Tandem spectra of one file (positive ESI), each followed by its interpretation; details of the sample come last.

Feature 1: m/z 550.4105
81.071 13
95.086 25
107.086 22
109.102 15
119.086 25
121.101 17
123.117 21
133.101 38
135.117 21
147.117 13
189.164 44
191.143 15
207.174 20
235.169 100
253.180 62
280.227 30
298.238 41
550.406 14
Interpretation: Ion formula C32H56NO6+; adduct and structure open. (p = 0.97). Collision energy 27.5.
Fragment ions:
m/z 81.071 C6H9+
m/z 95.086 C7H11+
m/z 107.086 C8H11+
m/z 109.102 C8H13+
m/z 119.086 C9H11+
m/z 121.101 C9H13+
m/z 123.117 C9H15+
m/z 133.101 C10H13+
m/z 135.117 C10H15+
m/z 147.117 C11H15+
m/z 189.164 C14H21+
m/z 191.143 C13H19O+
m/z 207.174 C14H23O+
m/z 235.169 C15H23O2+
m/z 253.180 C15H25O3+
m/z 280.227 C17H30NO2+
m/z 298.238 C17H32NO3+
m/z 550.406 C32H56NO6+ (precursor)

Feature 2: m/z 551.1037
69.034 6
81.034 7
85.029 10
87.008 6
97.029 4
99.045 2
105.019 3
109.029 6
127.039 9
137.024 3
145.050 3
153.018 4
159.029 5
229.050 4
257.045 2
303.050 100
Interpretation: Level 2: Quercetin 3-O-malonylglucoside | C24H22O15 | [M+H]+ | c1(OC2OC(COC(=O)CC(=O)O)C(O)C(O)C2O)c(-c2ccc(O)c(O)c2)oc2cc(O)cc(O)c2c1=O Isomers are not excluded. Class: Phenylpropanoids and polyketides > Flavonoids. Collision energy 27.5.
Fragment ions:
m/z 69.034 C4H5O+
m/z 81.034 C5H5O+
m/z 85.029 C4H5O2+
m/z 87.008 C3H3O3+
m/z 97.029 C5H5O2+
m/z 99.045 C5H7O2+
m/z 105.019 C3H5O4+
m/z 109.029 C6H5O2+
m/z 127.039 C6H7O3+
m/z 137.024 C7H5O3+
m/z 145.050 C6H9O4+
m/z 153.018 C7H5O4+
m/z 159.029 C6H7O5+
m/z 229.050 C13H9O4+
m/z 257.045 C14H9O5+
m/z 303.050 C15H11O7+

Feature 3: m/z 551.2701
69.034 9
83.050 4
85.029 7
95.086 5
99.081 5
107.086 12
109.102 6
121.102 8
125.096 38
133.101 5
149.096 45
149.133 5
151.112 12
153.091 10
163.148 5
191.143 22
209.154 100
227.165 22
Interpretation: Ion formula C25H43O13+; adduct and structure open. (p = 0.99). Collision energy 27.5.
Fragment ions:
m/z 69.034 C4H5O+
m/z 83.050 C5H7O+
m/z 85.029 C4H5O2+
m/z 95.086 C7H11+
m/z 99.081 C6H11O+
m/z 107.086 C8H11+
m/z 109.102 C8H13+
m/z 121.102 C9H13+
m/z 125.096 C8H13O+
m/z 133.101 C10H13+
m/z 149.096 C10H13O+
m/z 149.133 C11H17+
m/z 151.112 C10H15O+
m/z 153.091 C9H13O2+
m/z 163.148 C12H19+
m/z 191.143 C13H19O+
m/z 209.154 C13H21O2+
m/z 227.165 C13H23O3+

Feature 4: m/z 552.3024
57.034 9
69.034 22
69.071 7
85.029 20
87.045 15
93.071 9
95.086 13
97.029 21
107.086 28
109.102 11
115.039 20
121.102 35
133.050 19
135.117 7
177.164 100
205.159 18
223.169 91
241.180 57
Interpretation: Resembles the [M+NH4]+ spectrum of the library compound (CC(O)C=CC1C(C)CC(OC2OC(COC3OCC(O)(CO)C3O)C(O)C(O)C2O)CC1(C)C, m/z 524.3065); the precursor differs by +CO. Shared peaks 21, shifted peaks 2. That gives C25H42O12 ([M+NH4]+). The formula is firmer than the structure. Collision energy 27.5.
Fragment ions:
m/z 57.034 C3H5O+
m/z 69.034 C4H5O+
m/z 69.071 C5H9+
m/z 85.029 C4H5O2+
m/z 87.045 C4H7O2+
m/z 93.071 C7H9+
m/z 95.086 C7H11+
m/z 97.029 C5H5O2+
m/z 107.086 C8H11+
m/z 109.102 C8H13+
m/z 115.039 C5H7O3+
m/z 121.102 C9H13+
m/z 133.050 C5H9O4+
m/z 135.117 C10H15+
m/z 177.164 C13H21+
m/z 205.159 C14H21O+
m/z 223.169 C14H23O2+
m/z 241.180 C14H25O3+

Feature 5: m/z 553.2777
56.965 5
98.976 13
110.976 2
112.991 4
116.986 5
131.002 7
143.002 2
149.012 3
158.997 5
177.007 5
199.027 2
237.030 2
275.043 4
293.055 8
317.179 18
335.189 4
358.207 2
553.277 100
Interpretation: Unassigned. Collision energy 27.5.

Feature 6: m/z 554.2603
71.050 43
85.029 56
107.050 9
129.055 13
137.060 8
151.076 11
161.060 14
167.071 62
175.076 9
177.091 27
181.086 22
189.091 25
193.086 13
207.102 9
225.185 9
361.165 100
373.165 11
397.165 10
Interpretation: Ion C27H40NO11+, likely [M+NH4]+ of C27H36O11; structure open. Likely class: 2-arylbenzofuran flavonoids. (p = 0.96). Collision energy 27.5.
Fragment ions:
m/z 71.050 C4H7O+
m/z 85.029 C4H5O2+
m/z 107.050 C7H7O+
m/z 129.055 C6H9O3+
m/z 137.060 C8H9O2+
m/z 151.076 C9H11O2+
m/z 161.060 C10H9O2+
m/z 167.071 C9H11O3+
m/z 175.076 C11H11O2+
m/z 177.091 C11H13O2+
m/z 181.086 C10H13O3+
m/z 189.091 C12H13O2+
m/z 193.086 C11H13O3+
m/z 207.102 C12H15O3+
m/z 225.185 C14H25O2+
m/z 361.165 C20H25O6+
m/z 373.165 C21H25O6+
Chance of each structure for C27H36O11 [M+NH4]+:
COc1cc(C2Oc3c(OC)cc(CCCO)cc3C2COC2OC(C)C(O)C(O)C2O)cc(OC)c1O 0.15
COc1cc(C2Oc3c(OC)cc(CCCO)cc3C2CO)cc(OC)c1OC1OC(C)C(O)C(O)C1O (in silico) 0.03
not listed 0.82

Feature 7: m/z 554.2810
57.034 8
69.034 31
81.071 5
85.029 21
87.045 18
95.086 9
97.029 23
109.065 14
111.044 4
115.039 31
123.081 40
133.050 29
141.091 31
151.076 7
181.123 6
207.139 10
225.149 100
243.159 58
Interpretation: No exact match. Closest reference: a known compound, CC1CCC2(O1)C(C)(C)CC(OC1OC(COC3OCC(O)(CO)C3O)C(O)C(O)C1O)CC2(C)O ([M+NH4]+ 540.3015), shifted by +13.9793 (+O -H2). 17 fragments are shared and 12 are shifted. Likely C24H40O13, observed as [M+NH4]+. The scaffold is a hypothesis. Collision energy 27.5.
Fragment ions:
m/z 57.034 C3H5O+
m/z 69.034 C4H5O+
m/z 81.071 C6H9+
m/z 85.029 C4H5O2+
m/z 87.045 C4H7O2+
m/z 95.086 C7H11+
m/z 97.029 C5H5O2+
m/z 109.065 C7H9O+
m/z 115.039 C5H7O3+
m/z 123.081 C8H11O+
m/z 133.050 C5H9O4+
m/z 151.076 C9H11O2+
m/z 207.139 C13H19O2+
m/z 225.149 C13H21O3+
m/z 243.159 C13H23O4+

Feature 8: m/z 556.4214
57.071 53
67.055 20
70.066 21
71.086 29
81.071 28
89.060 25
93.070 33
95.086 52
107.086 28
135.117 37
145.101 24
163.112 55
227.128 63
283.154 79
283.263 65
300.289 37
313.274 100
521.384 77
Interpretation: Ion formula C31H58NO7+; adduct and structure open. (p = 0.99). Collision energy 27.5.
Fragment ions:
m/z 57.071 C4H9+
m/z 67.055 C5H7+
m/z 71.086 C5H11+
m/z 81.071 C6H9+
m/z 93.070 C7H9+
m/z 95.086 C7H11+
m/z 107.086 C8H11+
m/z 135.117 C10H15+
m/z 145.101 C11H13+
m/z 163.112 C11H15O+
m/z 227.128 C12H19O4+
m/z 283.154 C15H23O5+
m/z 283.263 C18H35O2+
m/z 300.289 C18H38NO2+
m/z 313.274 C19H37O3+
m/z 521.384 C31H53O6+ (H2O + NH3 lost)

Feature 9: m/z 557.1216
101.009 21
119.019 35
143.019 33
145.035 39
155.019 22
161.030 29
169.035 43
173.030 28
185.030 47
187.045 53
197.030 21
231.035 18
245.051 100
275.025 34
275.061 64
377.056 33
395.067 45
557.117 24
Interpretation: No annotation. Collision energy 27.5.

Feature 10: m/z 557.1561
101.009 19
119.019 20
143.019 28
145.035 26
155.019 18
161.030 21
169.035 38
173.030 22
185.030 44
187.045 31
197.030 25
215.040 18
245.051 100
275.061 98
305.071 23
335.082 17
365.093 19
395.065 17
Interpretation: Not annotated. Collision energy 27.5.

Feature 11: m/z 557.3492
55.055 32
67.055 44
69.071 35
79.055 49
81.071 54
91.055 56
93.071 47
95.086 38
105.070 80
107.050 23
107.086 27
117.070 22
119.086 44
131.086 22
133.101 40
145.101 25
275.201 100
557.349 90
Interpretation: Ion formula C33H49O7+; adduct and structure open. (p = 0.97). Collision energy 27.5.
Fragment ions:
m/z 55.055 C4H7+
m/z 67.055 C5H7+
m/z 69.071 C5H9+
m/z 79.055 C6H7+
m/z 81.071 C6H9+
m/z 91.055 C7H7+
m/z 93.071 C7H9+
m/z 95.086 C7H11+
m/z 105.070 C8H9+
m/z 107.050 C7H7O+
m/z 107.086 C8H11+
m/z 117.070 C9H9+
m/z 119.086 C9H11+
m/z 131.086 C10H11+
m/z 133.101 C10H13+
m/z 145.101 C11H13+
m/z 275.201 C18H27O2+
m/z 557.349 C33H49O7+ (precursor)

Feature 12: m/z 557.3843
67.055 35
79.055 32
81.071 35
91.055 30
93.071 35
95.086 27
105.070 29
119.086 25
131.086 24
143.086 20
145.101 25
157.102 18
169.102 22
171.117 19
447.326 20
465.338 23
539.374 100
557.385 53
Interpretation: Ion formula C34H53O6+; adduct and structure open. (p = 1.00). Collision energy 27.5.
Fragment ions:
m/z 67.055 C5H7+
m/z 79.055 C6H7+
m/z 81.071 C6H9+
m/z 91.055 C7H7+
m/z 93.071 C7H9+
m/z 95.086 C7H11+
m/z 105.070 C8H9+
m/z 119.086 C9H11+
m/z 131.086 C10H11+
m/z 143.086 C11H11+
m/z 145.101 C11H13+
m/z 157.102 C12H13+
m/z 169.102 C13H13+
m/z 171.117 C13H15+
m/z 447.326 C31H43O2+
m/z 465.338 C31H45O3+ (C3H8O3 lost)
m/z 539.374 C34H51O5+ (H2O lost)
m/z 557.385 C34H53O6+ (precursor)

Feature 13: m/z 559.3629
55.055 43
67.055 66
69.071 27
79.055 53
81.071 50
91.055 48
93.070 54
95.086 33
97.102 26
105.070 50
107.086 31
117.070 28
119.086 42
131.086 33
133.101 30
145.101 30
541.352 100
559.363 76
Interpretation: Ion formula C33H51O7+; adduct and structure open. (p = 0.95). Collision energy 27.5.
Fragment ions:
m/z 55.055 C4H7+
m/z 67.055 C5H7+
m/z 69.071 C5H9+
m/z 79.055 C6H7+
m/z 81.071 C6H9+
m/z 91.055 C7H7+
m/z 93.070 C7H9+
m/z 95.086 C7H11+
m/z 97.102 C7H13+
m/z 105.070 C8H9+
m/z 107.086 C8H11+
m/z 117.070 C9H9+
m/z 119.086 C9H11+
m/z 131.086 C10H11+
m/z 133.101 C10H13+
m/z 145.101 C11H13+
m/z 541.352 C33H49O6+ (H2O lost)
m/z 559.363 C33H51O7+ (precursor)

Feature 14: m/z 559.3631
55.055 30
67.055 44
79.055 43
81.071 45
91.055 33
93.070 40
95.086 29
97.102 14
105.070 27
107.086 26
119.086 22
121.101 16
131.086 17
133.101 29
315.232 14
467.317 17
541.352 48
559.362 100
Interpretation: Ion formula C33H51O7+; adduct and structure open. (p = 0.95). Collision energy 27.5.
Fragment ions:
m/z 55.055 C4H7+
m/z 67.055 C5H7+
m/z 79.055 C6H7+
m/z 81.071 C6H9+
m/z 91.055 C7H7+
m/z 93.070 C7H9+
m/z 95.086 C7H11+
m/z 97.102 C7H13+
m/z 105.070 C8H9+
m/z 107.086 C8H11+
m/z 119.086 C9H11+
m/z 121.101 C9H13+
m/z 131.086 C10H11+
m/z 133.101 C10H13+
m/z 315.232 C21H31O2+
m/z 467.317 C30H43O4+ (C3H8O3 lost)
m/z 541.352 C33H49O6+ (H2O lost)
m/z 559.362 C33H51O7+ (precursor)

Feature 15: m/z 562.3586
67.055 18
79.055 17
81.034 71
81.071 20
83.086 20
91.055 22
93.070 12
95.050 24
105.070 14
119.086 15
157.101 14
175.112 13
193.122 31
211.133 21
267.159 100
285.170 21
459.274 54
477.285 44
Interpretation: Ion C28H52NO10+, likely [M+NH4]+ of C28H48O10; structure open. (p = 0.98). Collision energy 27.5.
Fragment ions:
m/z 67.055 C5H7+
m/z 79.055 C6H7+
m/z 81.034 C5H5O+
m/z 81.071 C6H9+
m/z 83.086 C6H11+
m/z 91.055 C7H7+
m/z 93.070 C7H9+
m/z 95.050 C6H7O+
m/z 105.070 C8H9+
m/z 119.086 C9H11+
m/z 157.101 C12H13+
m/z 175.112 C12H15O+
m/z 193.122 C12H17O2+
m/z 211.133 C12H19O3+
m/z 267.159 C15H23O4+
m/z 285.170 C15H25O5+
m/z 459.274 C27H39O6+
m/z 477.285 C27H41O7+ (CH11NO3 lost)

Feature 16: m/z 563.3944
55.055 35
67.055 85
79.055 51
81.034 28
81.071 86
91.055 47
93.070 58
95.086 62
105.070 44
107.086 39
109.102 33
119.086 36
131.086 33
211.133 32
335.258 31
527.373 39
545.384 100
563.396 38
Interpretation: Ion formula C33H55O7+; adduct and structure open. (p = 0.96). Collision energy 27.5.
Fragment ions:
m/z 55.055 C4H7+
m/z 67.055 C5H7+
m/z 79.055 C6H7+
m/z 81.034 C5H5O+
m/z 81.071 C6H9+
m/z 91.055 C7H7+
m/z 93.070 C7H9+
m/z 95.086 C7H11+
m/z 105.070 C8H9+
m/z 107.086 C8H11+
m/z 109.102 C8H13+
m/z 119.086 C9H11+
m/z 131.086 C10H11+
m/z 211.133 C12H19O3+
m/z 335.258 C21H35O3+
m/z 527.373 C33H51O5+ (2 H2O lost)
m/z 545.384 C33H53O6+ (H2O lost)
m/z 563.396 C33H55O7+ (precursor)

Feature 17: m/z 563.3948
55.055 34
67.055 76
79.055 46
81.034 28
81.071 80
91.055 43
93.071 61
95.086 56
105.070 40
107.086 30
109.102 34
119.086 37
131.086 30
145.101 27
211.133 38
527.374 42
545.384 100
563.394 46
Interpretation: Ion formula C33H55O7+; adduct and structure open. (p = 0.96). Collision energy 27.5.
Fragment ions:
m/z 55.055 C4H7+
m/z 67.055 C5H7+
m/z 79.055 C6H7+
m/z 81.034 C5H5O+
m/z 81.071 C6H9+
m/z 91.055 C7H7+
m/z 93.071 C7H9+
m/z 95.086 C7H11+
m/z 105.070 C8H9+
m/z 107.086 C8H11+
m/z 109.102 C8H13+
m/z 119.086 C9H11+
m/z 131.086 C10H11+
m/z 145.101 C11H13+
m/z 211.133 C12H19O3+
m/z 527.374 C33H51O5+ (2 H2O lost)
m/z 545.384 C33H53O6+ (H2O lost)
m/z 563.394 C33H55O7+ (precursor)

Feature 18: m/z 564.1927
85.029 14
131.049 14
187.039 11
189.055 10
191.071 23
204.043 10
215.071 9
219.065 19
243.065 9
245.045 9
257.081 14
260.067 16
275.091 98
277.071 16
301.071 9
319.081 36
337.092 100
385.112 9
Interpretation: Ion C23H34NO15+, likely [M+NH4]+ of C23H30O15; structure open. (p = 0.98). Collision energy 27.5.
Fragment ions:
m/z 85.029 C4H5O2+
m/z 131.049 C9H7O+
m/z 187.039 C11H7O3+
m/z 189.055 C11H9O3+
m/z 191.071 C11H11O3+
m/z 215.071 C13H11O3+
m/z 219.065 C12H11O4+
m/z 243.065 C14H11O4+
m/z 245.045 C13H9O5+
m/z 257.081 C15H13O4+
m/z 275.091 C15H15O5+
m/z 277.071 C14H13O6+
m/z 301.071 C16H13O6+
m/z 337.092 C16H17O8+

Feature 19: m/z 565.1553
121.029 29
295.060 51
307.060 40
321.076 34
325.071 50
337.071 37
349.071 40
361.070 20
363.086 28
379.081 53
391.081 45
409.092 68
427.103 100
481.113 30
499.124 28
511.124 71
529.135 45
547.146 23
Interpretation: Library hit: Isoschaftoside; C26H28O14; [M+H]+; O=c1cc(-c2ccc(O)cc2)oc2c(C3OC(CO)C(O)C(O)C3O)c(O)c(C3OCC(O)C(O)C3O)c(O)c12. Alternative with the same formula: Schaftoside (O=c1cc(-c2ccc(O)cc2)oc2c(C3OCC(O)C(O)C3O)c(O)c(C3OC(CO)C(O)C(O)C3O)c(O)c12). Collision energy 27.5.
Fragment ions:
m/z 121.029 C7H5O2+
m/z 295.060 C17H11O5+
m/z 307.060 C18H11O5+
m/z 321.076 C19H13O5+
m/z 325.071 C18H13O6+
m/z 337.071 C19H13O6+
m/z 427.103 C22H19O9+
m/z 481.113 C25H21O10+ (CH8O4 lost)
m/z 499.124 C25H23O11+ (CH6O3 lost)
m/z 511.124 C26H23O11+ (3 H2O lost)
m/z 529.135 C26H25O12+ (2 H2O lost)
m/z 547.146 C26H27O13+ (H2O lost)

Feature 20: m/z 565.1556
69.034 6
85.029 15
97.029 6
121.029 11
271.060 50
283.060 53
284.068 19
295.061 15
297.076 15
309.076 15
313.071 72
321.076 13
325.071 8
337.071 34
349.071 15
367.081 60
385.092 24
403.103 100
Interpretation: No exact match. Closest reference: Meloside A, O=c1cc(-c2ccc(O)cc2)oc2cc(O)c(C3OC(CO)C(O)C(O)C3OC3OC(CO)C(O)C(O)C3O)c(O)c12 ([M+H]+ 595.1657), shifted by -30.0106 (-CH2O). 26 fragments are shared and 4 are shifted. So [M+H]+ of C26H28O14. The link is tentative. Collision energy 27.5.
Fragment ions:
m/z 69.034 C4H5O+
m/z 85.029 C4H5O2+
m/z 97.029 C5H5O2+
m/z 121.029 C7H5O2+
m/z 271.060 C15H11O5+
m/z 283.060 C16H11O5+
m/z 284.068 C16H12O5+•
m/z 295.061 C17H11O5+
m/z 297.076 C17H13O5+
m/z 309.076 C18H13O5+
m/z 313.071 C17H13O6+
m/z 321.076 C19H13O5+
m/z 337.071 C19H13O6+
m/z 367.081 C20H15O7+
m/z 385.092 C20H17O8+
m/z 403.103 C20H19O9+

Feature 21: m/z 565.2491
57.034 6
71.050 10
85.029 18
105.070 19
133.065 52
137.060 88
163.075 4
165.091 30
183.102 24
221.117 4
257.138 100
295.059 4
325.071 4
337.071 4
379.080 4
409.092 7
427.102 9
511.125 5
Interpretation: Best ion formula, uncertain: C25H41O14+. (p = 0.83). Collision energy 27.5.
Fragment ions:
m/z 57.034 C3H5O+
m/z 71.050 C4H7O+
m/z 85.029 C4H5O2+
m/z 105.070 C8H9+
m/z 133.065 C9H9O+
m/z 137.060 C8H9O2+
m/z 163.075 C10H11O2+
m/z 165.091 C10H13O2+
m/z 183.102 C10H15O3+
m/z 221.117 C13H17O3+
m/z 257.138 C13H21O5+

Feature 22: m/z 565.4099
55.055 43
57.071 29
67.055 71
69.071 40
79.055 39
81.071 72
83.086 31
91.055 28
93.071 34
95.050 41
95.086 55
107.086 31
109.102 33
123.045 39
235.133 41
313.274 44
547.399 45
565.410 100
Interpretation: Ion formula C33H57O7+; adduct and structure open. (p = 0.96). Collision energy 27.5.
Fragment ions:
m/z 55.055 C4H7+
m/z 57.071 C4H9+
m/z 67.055 C5H7+
m/z 69.071 C5H9+
m/z 79.055 C6H7+
m/z 81.071 C6H9+
m/z 83.086 C6H11+
m/z 91.055 C7H7+
m/z 93.071 C7H9+
m/z 95.050 C6H7O+
m/z 95.086 C7H11+
m/z 107.086 C8H11+
m/z 109.102 C8H13+
m/z 123.045 C7H7O2+
m/z 235.133 C14H19O3+
m/z 313.274 C19H37O3+
m/z 547.399 C33H55O6+ (H2O lost)
m/z 565.410 C33H57O7+ (precursor)

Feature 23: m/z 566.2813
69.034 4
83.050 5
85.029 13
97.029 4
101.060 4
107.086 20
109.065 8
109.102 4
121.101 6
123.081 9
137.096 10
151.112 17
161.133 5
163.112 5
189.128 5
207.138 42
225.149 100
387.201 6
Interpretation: Ion C25H44NO13+, likely [M+NH4]+ of C25H40O13; structure open. (p = 0.97). Collision energy 27.5.
Fragment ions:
m/z 69.034 C4H5O+
m/z 83.050 C5H7O+
m/z 85.029 C4H5O2+
m/z 97.029 C5H5O2+
m/z 101.060 C5H9O2+
m/z 107.086 C8H11+
m/z 109.065 C7H9O+
m/z 109.102 C8H13+
m/z 121.101 C9H13+
m/z 123.081 C8H11O+
m/z 137.096 C9H13O+
m/z 151.112 C10H15O+
m/z 161.133 C12H17+
m/z 163.112 C11H15O+
m/z 189.128 C13H17O+
m/z 207.138 C13H19O2+
m/z 225.149 C13H21O3+
m/z 387.201 C19H31O8+

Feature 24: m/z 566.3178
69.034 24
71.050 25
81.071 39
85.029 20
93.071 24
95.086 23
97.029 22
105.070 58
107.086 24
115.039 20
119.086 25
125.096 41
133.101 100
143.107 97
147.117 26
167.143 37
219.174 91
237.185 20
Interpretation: Ion C26H48NO12+, likely [M+NH4]+ of C26H44O12; structure open. (p = 0.99). Collision energy 27.5.
Fragment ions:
m/z 69.034 C4H5O+
m/z 71.050 C4H7O+
m/z 81.071 C6H9+
m/z 85.029 C4H5O2+
m/z 93.071 C7H9+
m/z 95.086 C7H11+
m/z 97.029 C5H5O2+
m/z 105.070 C8H9+
m/z 107.086 C8H11+
m/z 115.039 C5H7O3+
m/z 119.086 C9H11+
m/z 125.096 C8H13O+
m/z 133.101 C10H13+
m/z 143.107 C8H15O2+
m/z 147.117 C11H15+
m/z 167.143 C11H19O+
m/z 219.174 C15H23O+
m/z 237.185 C15H25O2+

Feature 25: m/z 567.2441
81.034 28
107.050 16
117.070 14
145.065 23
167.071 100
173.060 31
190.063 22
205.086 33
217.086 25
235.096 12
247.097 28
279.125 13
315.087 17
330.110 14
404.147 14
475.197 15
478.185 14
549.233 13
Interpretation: Ion C28H39O12+, likely [M+H]+ of C28H38O12; structure open. Likely class: Furanoid lignans. (p = 0.99). Collision energy 27.5.
Fragment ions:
m/z 81.034 C5H5O+
m/z 107.050 C7H7O+
m/z 117.070 C9H9+
m/z 145.065 C10H9O+
m/z 167.071 C9H11O3+
m/z 173.060 C11H9O2+
m/z 190.063 C11H10O3+•
m/z 205.086 C12H13O3+
m/z 217.086 C13H13O3+
m/z 235.096 C13H15O4+
m/z 247.097 C14H15O4+
m/z 315.087 C17H15O6+
m/z 330.110 C18H18O6+•
m/z 404.147 C21H24O8+•
m/z 475.197 C25H31O9+ (C3H8O3 lost)
m/z 478.185 C24H30O10+•
m/z 549.233 C28H37O11+ (H2O lost)
Chance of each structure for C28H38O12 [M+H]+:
COc1cc(C2OCC3C(c4cc(OC)c(OC(CO)CO)c(OC)c4)OCC23)cc(OC)c1OC(CO)CO (in silico) 0.12
not listed 0.88

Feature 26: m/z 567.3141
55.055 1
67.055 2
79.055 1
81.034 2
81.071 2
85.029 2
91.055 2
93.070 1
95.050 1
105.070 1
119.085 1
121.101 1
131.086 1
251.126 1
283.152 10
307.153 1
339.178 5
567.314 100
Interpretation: Ion C28H48NaO10+, likely [M+Na]+ of C28H48O10; structure open. (p = 0.94). Collision energy 27.5.
Fragment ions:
m/z 55.055 C4H7+
m/z 67.055 C5H7+
m/z 79.055 C6H7+
m/z 81.034 C5H5O+
m/z 81.071 C6H9+
m/z 85.029 C4H5O2+
m/z 91.055 C7H7+
m/z 93.070 C7H9+
m/z 95.050 C6H7O+
m/z 105.070 C8H9+
m/z 119.085 C9H11+
m/z 121.101 C9H13+
m/z 131.086 C10H11+
m/z 251.126 C12H20NaO4+
m/z 283.152 C13H24NaO5+
m/z 307.153 C15H24NaO5+
m/z 339.178 C16H28NaO6+
m/z 567.314 C28H48NaO10+ (precursor)

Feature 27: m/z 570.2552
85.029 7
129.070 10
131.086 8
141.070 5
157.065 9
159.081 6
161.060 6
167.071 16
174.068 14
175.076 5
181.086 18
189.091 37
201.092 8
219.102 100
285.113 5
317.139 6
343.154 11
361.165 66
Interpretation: Ion C27H40NO12+, likely [M+NH4]+ of C27H36O12; structure open. (p = 0.92). Collision energy 27.5.
Fragment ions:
m/z 85.029 C4H5O2+
m/z 129.070 C10H9+
m/z 131.086 C10H11+
m/z 141.070 C11H9+
m/z 157.065 C11H9O+
m/z 159.081 C11H11O+
m/z 161.060 C10H9O2+
m/z 167.071 C9H11O3+
m/z 174.068 C11H10O2+•
m/z 175.076 C11H11O2+
m/z 181.086 C10H13O3+
m/z 189.091 C12H13O2+
m/z 201.092 C13H13O2+
m/z 219.102 C13H15O3+
m/z 285.113 C17H17O4+
m/z 317.139 C18H21O5+
m/z 343.154 C20H23O5+
m/z 361.165 C20H25O6+

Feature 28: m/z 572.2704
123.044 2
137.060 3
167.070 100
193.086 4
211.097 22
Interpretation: Ion C27H42NO12+, likely [M+NH4]+ of C27H38O12; structure open. Likely class: Lignan glycosides. (p = 0.98). Collision energy 27.5.
Fragment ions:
m/z 167.070 C9H11O3+
m/z 193.086 C11H13O3+
m/z 211.097 C11H15O4+

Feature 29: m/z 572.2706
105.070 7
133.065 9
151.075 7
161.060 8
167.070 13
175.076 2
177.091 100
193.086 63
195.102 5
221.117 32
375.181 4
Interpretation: Ion C27H42NO12+, likely [M+NH4]+ of C27H38O12; structure open. (p = 0.98). Collision energy 27.5.
Fragment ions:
m/z 105.070 C8H9+
m/z 133.065 C9H9O+
m/z 151.075 C9H11O2+
m/z 161.060 C10H9O2+
m/z 167.070 C9H11O3+
m/z 177.091 C11H13O2+
m/z 193.086 C11H13O3+
m/z 195.102 C11H15O3+
m/z 221.117 C13H17O3+
m/z 375.181 C21H27O6+

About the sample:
Organism listed for the study: Camellia sinensis
Mass spectrometer: Q Exactive
Dataset: Reference metabolome of Camellia sinensis, several tissues, redundant spectra removed
